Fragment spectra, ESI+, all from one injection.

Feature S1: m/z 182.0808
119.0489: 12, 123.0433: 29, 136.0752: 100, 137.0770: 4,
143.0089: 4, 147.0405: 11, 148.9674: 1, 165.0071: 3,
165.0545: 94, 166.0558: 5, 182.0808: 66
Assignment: Putatively Tyrosine (C9H11NO3, [M+H]+): NC(Cc1ccc(O)cc1)C(=O)O. tR 22 s.
Peaks:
  m/z 119.0489 C8H7O+
  m/z 123.0433 C7H7O2+
  m/z 136.0752 C8H10NO+
  m/z 165.0545 C9H9O3+
  m/z 182.0808 C9H12NO3+ precursor

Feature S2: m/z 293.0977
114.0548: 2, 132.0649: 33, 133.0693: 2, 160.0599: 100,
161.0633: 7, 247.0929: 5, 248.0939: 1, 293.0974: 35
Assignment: Best structure, with high confidence: EDTA, O=C(O)CN(CCN(CC(=O)O)CC(=O)O)CC(=O)O (C10H16N2O8, [M+H]+). (p = 0.94). tR 17 s.
Peaks:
  m/z 132.0649 C5H10NO3+
  m/z 160.0599 C6H10NO4+ from *CCN(CC(=O)O)CC(=O)O
  m/z 247.0929 C9H15N2O6+
  m/z 293.0974 C10H17N2O8+ precursor
Chance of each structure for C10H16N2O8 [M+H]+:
  0.94 EDTA, O=C(O)CN(CCN(CC(=O)O)CC(=O)O)CC(=O)O
  0.06 none of these

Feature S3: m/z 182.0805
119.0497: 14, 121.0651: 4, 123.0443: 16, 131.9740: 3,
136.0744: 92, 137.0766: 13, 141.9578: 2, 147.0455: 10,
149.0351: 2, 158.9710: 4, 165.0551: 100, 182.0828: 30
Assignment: Neutral formula C9H11NO3 ([M+H]+); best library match Tyrosine, SMILES NC(Cc1ccc(O)cc1)C(=O)O. No standard was run, so an isomer is possible. (Carboxylic acids and derivatives). tR 23 s.
Peaks:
  m/z 119.0497 C8H7O+
  m/z 123.0443 C7H7O2+
  m/z 136.0744 C8H10NO+
  m/z 165.0551 C9H9O3+

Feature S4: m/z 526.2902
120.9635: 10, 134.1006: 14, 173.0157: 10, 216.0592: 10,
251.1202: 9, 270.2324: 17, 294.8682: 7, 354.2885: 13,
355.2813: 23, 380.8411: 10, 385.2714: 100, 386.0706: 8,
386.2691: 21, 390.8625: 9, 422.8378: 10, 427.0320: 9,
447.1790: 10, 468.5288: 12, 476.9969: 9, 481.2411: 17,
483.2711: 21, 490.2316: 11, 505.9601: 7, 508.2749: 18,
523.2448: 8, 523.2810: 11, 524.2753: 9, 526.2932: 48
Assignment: Level 3: LPE 22:6 | C27H44NO7P | [M+H]+. Double-bond position and branching are not determined. tR 251 s.
Peaks:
  m/z 355.2813 C21H39O4+
  m/z 385.2714 C25H37O3+
  m/z 386.2691 C24H36NO3+
  m/z 508.2749 C27H43NO6P+
  m/z 526.2932 C27H45NO7P+ precursor

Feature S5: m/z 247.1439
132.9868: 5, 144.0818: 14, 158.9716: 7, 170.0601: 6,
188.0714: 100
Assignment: Composition C14H19N2O2+; not identified further. (p = 0.96). tR 117 s.
Peaks:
  m/z 144.0818 C10H10N+
  m/z 170.0601 C11H8NO+
  m/z 188.0714 C11H10NO2+

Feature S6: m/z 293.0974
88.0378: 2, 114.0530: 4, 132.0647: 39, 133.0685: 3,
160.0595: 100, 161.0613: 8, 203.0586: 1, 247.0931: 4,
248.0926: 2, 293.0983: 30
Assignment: [M+H]+ of EDTA (C10H16N2O8); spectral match. O=C(O)CN(CCN(CC(=O)O)CC(=O)O)CC(=O)O Regioisomers cannot be ruled out by MS2. tR 15 s.
Peaks:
  m/z 88.0378 C3H6NO2+
  m/z 114.0530 C5H8NO2+
  m/z 132.0647 C5H10NO3+
  m/z 160.0595 C6H10NO4+ from *CCN(CC(=O)O)CC(=O)O
  m/z 247.0931 C9H15N2O6+
  m/z 293.0983 C10H17N2O8+ precursor

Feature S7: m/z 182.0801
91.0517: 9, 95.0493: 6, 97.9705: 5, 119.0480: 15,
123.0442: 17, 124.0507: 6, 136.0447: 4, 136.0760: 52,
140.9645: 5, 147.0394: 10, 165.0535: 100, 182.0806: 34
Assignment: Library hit: Tyrosine; C9H11NO3; [M+H]+; C(c1ccc(O)cc1)C(N)C(=O)O. Belongs to Organic acids and derivatives / Carboxylic acids and derivatives. tR 21 s.
Peaks:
  m/z 119.0480 C8H7O+
  m/z 123.0442 C7H7O2+
  m/z 136.0760 C8H10NO+
  m/z 165.0535 C9H9O3+
  m/z 182.0806 C9H12NO3+ precursor

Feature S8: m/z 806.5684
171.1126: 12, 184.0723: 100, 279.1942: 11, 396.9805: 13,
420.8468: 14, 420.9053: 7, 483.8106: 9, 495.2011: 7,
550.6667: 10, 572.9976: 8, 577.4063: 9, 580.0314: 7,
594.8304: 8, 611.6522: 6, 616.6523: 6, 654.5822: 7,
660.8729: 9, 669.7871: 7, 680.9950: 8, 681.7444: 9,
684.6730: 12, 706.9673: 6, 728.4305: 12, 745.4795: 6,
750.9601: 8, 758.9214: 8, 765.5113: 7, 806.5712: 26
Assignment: Level 3: PC 38:6 | C46H80NO8P | [M+H]+. Only the total of carbons and double bonds is known. tR 278 s.
Peaks:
  m/z 184.0723 C5H15NO4P+
  m/z 279.1942 C17H27O3+
  m/z 654.5822 C43H76NO3+
  m/z 806.5712 C46H81NO8P+ precursor

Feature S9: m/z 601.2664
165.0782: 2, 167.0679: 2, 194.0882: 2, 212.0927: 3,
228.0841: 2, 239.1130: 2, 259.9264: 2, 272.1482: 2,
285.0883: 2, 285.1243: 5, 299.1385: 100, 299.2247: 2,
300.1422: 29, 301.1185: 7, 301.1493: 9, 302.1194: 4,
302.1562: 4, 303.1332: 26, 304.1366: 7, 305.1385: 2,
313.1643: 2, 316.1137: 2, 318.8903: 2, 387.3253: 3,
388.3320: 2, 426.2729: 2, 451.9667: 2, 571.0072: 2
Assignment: Composition C33H37N4O7+; not identified further. (p = 0.95). tR 215 s.
Peaks:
  m/z 301.1493 C12H21N4O5+
  m/z 303.1332 C16H19N2O4+

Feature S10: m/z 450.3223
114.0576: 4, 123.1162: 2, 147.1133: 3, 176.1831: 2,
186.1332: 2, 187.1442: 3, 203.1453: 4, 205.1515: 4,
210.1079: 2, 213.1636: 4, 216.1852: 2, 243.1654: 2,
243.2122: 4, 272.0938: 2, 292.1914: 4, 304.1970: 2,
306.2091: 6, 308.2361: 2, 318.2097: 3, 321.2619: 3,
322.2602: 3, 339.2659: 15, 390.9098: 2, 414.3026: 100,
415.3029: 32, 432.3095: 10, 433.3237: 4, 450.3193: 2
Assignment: Glycoursodeoxycholic acid, CC(CCC(=O)NCC(=O)O)C1CCC2C3C(O)CC4CC(O)CCC4(C)C3CCC12C or a close isomer (C26H43NO5, [M+H]+). Class: Steroids and steroid derivatives. (p = 0.91). tR 226 s.
Peaks:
  m/z 213.1636 C16H21+
  m/z 339.2659 C24H35O+
  m/z 414.3026 C26H40NO3+
  m/z 432.3095 C26H42NO4+
  m/z 450.3193 C26H44NO5+ precursor
Chance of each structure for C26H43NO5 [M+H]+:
  0.14 Glycoursodeoxycholic acid, CC(CCC(=O)NCC(=O)O)C1CCC2C3C(O)CC4CC(O)CCC4(C)C3CCC12C
  0.05 Glycohyodeoxycholic acid, CC(CCC(=O)NCC(=O)O)C1CCC2C3CC(O)C4CC(O)CCC4(C)C3CCC12C
  0.05 glycodeoxycholic acid, CC(CCC(=O)NCC(=O)O)C1CCC2C3CCC4CC(O)CCC4(C)C3CC(O)C12C
  0.76 none of these

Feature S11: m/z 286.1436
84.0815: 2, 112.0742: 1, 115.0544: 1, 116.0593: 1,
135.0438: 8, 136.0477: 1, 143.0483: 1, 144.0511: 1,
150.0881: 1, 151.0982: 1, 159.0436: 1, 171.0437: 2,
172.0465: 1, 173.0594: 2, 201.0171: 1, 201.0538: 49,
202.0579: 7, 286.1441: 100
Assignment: [M+H]+, C17H19NO3, C(C=CC(=O)N1CCCCC1)=Cc1ccc2c(c1)OCO2, Piperine [level 2] Stereochemistry is not determined. tR 235 s.
Peaks:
  m/z 84.0815 C5H10N+ tetrahydropyridinium (piperidine type)
  m/z 112.0742 C6H10NO+ from *C(=O)N1CCCCC1
  m/z 115.0544 C9H7+
  m/z 135.0438 C8H7O2+
  m/z 143.0483 C10H7O+
  m/z 159.0436 C10H7O2+
  m/z 171.0437 C11H7O2+
  m/z 173.0594 C11H9O2+ from *C=CC=Cc1ccc2c(c1)OCO2
  m/z 201.0538 C12H9O3+ from *C(=O)C=CC=Cc1ccc2c(c1)OCO2
  m/z 286.1441 C17H20NO3+ precursor

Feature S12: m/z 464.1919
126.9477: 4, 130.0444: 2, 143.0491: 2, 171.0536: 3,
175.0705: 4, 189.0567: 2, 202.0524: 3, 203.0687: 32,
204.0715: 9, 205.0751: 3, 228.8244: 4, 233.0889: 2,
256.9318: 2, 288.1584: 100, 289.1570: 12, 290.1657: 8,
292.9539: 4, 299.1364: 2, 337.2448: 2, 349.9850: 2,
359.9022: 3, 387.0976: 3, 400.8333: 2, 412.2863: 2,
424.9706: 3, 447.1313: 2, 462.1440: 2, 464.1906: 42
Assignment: Ion C23H30NO9+, likely [M+H]+ of C23H29NO9; structure open. Class: Organooxygen compounds. (p = 0.92). tR 181 s.
Peaks:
  m/z 203.0687 C12H11O3+
  m/z 288.1584 C17H22NO3+
  m/z 289.1570 C21H21O+
  m/z 464.1906 C23H30NO9+ precursor
Chance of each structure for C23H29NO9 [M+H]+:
  0.20 COc1cc(C=CC=CC(=O)N2CCCCC2)ccc1OC1OC(C(=O)O)C(O)C(O)C1O (in silico)
  0.80 none of these

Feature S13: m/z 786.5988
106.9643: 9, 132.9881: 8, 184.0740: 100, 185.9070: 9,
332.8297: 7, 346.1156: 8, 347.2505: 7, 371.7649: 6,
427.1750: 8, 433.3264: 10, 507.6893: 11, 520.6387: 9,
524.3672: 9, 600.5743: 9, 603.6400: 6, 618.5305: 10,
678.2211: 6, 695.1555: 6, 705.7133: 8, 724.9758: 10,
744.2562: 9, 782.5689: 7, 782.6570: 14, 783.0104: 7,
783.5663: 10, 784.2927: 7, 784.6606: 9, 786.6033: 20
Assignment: [M+H]+ of PC 36:2, C44H84NO8P (rule-based lipid annotation). Sum composition; the individual chains are not resolved. tR 291 s.
Peaks:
  m/z 433.3264 C27H45O4+
  m/z 524.3672 C26H55NO7P+
  m/z 603.6400 C42H83O+
  m/z 786.6033 C44H85NO8P+ precursor

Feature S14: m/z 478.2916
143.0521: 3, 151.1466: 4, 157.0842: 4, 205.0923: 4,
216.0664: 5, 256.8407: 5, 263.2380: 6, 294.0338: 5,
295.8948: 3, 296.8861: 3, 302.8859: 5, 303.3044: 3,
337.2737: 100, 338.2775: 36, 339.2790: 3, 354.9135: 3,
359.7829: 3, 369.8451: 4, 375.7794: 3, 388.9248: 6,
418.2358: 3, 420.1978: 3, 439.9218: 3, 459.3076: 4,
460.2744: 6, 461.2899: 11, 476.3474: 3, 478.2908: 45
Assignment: Level 3: LPE 18:2 | C23H44NO7P | [M+H]+. tR 251 s.
Peaks:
  m/z 151.1466 C11H19+
  m/z 216.0664 C12H10NO3+
  m/z 263.2380 C18H31O+
  m/z 337.2737 C21H37O3+
  m/z 478.2908 C23H45NO7P+ precursor

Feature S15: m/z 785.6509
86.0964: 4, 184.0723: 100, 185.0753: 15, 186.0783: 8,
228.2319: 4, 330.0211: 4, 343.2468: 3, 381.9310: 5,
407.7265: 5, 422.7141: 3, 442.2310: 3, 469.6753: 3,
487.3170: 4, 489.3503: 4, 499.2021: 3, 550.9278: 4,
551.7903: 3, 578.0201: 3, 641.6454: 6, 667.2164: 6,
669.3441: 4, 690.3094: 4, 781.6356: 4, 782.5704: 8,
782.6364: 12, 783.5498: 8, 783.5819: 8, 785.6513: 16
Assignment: [M+H]+ of SM 40:2;O2, C45H89N2O6P (rule-based lipid annotation). Only the total of carbons and double bonds is known. tR 297 s.
Peaks:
  m/z 184.0723 C5H15NO4P+
  m/z 228.2319 C14H30NO+
  m/z 785.6513 C45H90N2O6P+ precursor

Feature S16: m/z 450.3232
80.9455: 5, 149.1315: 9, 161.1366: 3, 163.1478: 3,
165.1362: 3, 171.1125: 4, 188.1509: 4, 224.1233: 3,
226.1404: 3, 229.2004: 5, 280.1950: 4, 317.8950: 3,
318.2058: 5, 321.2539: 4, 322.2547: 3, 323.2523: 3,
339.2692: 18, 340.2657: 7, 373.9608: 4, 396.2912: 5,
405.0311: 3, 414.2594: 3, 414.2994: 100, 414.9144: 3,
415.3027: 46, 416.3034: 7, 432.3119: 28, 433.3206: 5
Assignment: Formula C26H43NO5, ion [M+H]+. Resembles Glycoursodeoxycholic acid (CC(CCC(=O)NCC(=O)O)C1CCC2C3C(O)CC4CC(O)CCC4(C)C3CCC12C) but not peak for peak; possibly an isomer. Ambiguous: Glycohyodeoxycholic acid (CC(CCC(=O)NCC(=O)O)C1CCC2C3CC(O)C4CC(O)CCC4(C)C3CCC12C) fits too. Belongs to Lipids and lipid-like molecules / Steroids and steroid derivatives. tR 227 s.
Peaks:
  m/z 321.2539 C24H33+
  m/z 339.2692 C24H35O+
  m/z 414.2994 C26H40NO3+
  m/z 432.3119 C26H42NO4+

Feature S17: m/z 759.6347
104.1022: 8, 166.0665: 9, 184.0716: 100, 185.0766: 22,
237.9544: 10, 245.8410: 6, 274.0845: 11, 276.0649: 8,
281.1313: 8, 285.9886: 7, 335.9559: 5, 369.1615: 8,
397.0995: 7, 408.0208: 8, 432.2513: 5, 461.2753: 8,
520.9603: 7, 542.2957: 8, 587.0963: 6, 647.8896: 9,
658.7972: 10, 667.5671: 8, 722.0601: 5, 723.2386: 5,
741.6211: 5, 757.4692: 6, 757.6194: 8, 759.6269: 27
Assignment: Lipid: SM 38:1;O2 (C43H87N2O6P, [M+H]+). tR 293 s.
Peaks:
  m/z 184.0716 C5H15NO4P+
  m/z 667.5671 C36H80N2O6P+
  m/z 741.6211 C43H86N2O5P+
  m/z 759.6269 C43H88N2O6P+ precursor

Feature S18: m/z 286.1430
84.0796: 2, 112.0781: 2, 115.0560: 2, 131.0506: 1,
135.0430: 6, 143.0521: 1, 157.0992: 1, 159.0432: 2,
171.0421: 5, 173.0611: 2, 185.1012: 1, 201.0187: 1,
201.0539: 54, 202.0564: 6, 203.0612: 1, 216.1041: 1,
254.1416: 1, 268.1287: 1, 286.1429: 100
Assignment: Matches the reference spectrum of Piperine. Formula C17H19NO3, ion [M+H]+, structure O=C(C=CC=Cc1ccc2c(c1)OCO2)N1CCCCC1. Belongs to Alkaloids and derivatives. tR 235 s.
Peaks:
  m/z 84.0796 C5H10N+ tetrahydropyridinium (piperidine type)
  m/z 135.0430 C8H7O2+
  m/z 159.0432 C10H7O2+
  m/z 171.0421 C11H7O2+
  m/z 201.0539 C12H9O3+ from *C(=O)C=CC=Cc1ccc2c(c1)OCO2
  m/z 286.1429 C17H20NO3+ precursor

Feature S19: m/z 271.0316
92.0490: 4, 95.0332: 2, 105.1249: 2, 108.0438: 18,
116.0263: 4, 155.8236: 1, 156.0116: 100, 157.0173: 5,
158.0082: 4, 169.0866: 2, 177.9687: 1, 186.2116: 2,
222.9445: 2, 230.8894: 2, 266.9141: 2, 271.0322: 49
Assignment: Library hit: sulfamethizole; C9H10N4O2S2; [M+H]+; c1(C)nnc(NS(=O)(=O)c2ccc(N)cc2)s1. No standard was run, so an isomer is possible. Class: Benzenoids > Benzene and substituted derivatives. tR 146 s.
Peaks:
  m/z 92.0490 C6H6N+ from *c1ccc(N)cc1
  m/z 108.0438 C6H6NO+
  m/z 116.0263 C3H6N3S+
  m/z 156.0116 C6H6NO2S+ from *S(=O)(=O)c1ccc(N)cc1
  m/z 158.0082 C6H8NS2+
  m/z 271.0322 C9H11N4O2S2+ precursor

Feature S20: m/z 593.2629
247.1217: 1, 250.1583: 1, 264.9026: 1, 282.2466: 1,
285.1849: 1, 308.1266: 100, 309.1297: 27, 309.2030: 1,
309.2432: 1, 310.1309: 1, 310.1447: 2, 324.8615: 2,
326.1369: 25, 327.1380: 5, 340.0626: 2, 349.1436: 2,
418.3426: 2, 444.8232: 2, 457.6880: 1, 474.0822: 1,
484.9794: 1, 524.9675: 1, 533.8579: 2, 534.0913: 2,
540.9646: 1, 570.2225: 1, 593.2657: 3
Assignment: Composition C34H38N2NaO6+; not identified further. (p = 0.96). tR 235 s.

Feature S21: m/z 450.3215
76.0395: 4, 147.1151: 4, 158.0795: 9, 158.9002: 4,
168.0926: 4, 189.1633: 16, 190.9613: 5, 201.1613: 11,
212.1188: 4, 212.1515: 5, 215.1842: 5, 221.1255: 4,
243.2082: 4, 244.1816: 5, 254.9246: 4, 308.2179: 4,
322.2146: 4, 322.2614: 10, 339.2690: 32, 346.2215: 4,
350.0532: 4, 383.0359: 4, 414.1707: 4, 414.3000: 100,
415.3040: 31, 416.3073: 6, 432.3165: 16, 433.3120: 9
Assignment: Tentative: Glycoursodeoxycholic acid (C26H43NO5, [M+H]+), CC(CCC(=O)NCC(=O)O)C1CCC2C3C(O)CC4CC(O)CCC4(C)C3CCC12C, or a close isomer. The spectrum does not separate it from Glycohyodeoxycholic acid (CC(CCC(=O)NCC(=O)O)C1CCC2C3CC(O)C4CC(O)CCC4(C)C3CCC12C). tR 222 s.
Peaks:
  m/z 147.1151 C11H15+
  m/z 158.0795 C7H12NO3+
  m/z 189.1633 C14H21+
  m/z 201.1613 C15H21+
  m/z 339.2690 C24H35O+
  m/z 414.3000 C26H40NO3+

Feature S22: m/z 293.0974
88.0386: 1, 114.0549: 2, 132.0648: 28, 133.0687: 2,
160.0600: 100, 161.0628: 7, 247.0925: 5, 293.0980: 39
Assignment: Neutral formula C10H16N2O8 ([M+H]+); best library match EDTA, SMILES O=C(O)CN(CCN(CC(=O)O)CC(=O)O)CC(=O)O. No standard was run, so an isomer is possible. Compound class: Organic acids and derivatives / Carboxylic acids and derivatives. tR 16 s.
Peaks:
  m/z 88.0386 C3H6NO2+
  m/z 114.0549 C5H8NO2+
  m/z 132.0648 C5H10NO3+
  m/z 160.0600 C6H10NO4+ from *CCN(CC(=O)O)CC(=O)O
  m/z 247.0925 C9H15N2O6+
  m/z 293.0980 C10H17N2O8+ precursor

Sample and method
Organism or sample type: Homo sapiens
Mass spectrometer: maXis
Study: DrugMetabolism
Accession: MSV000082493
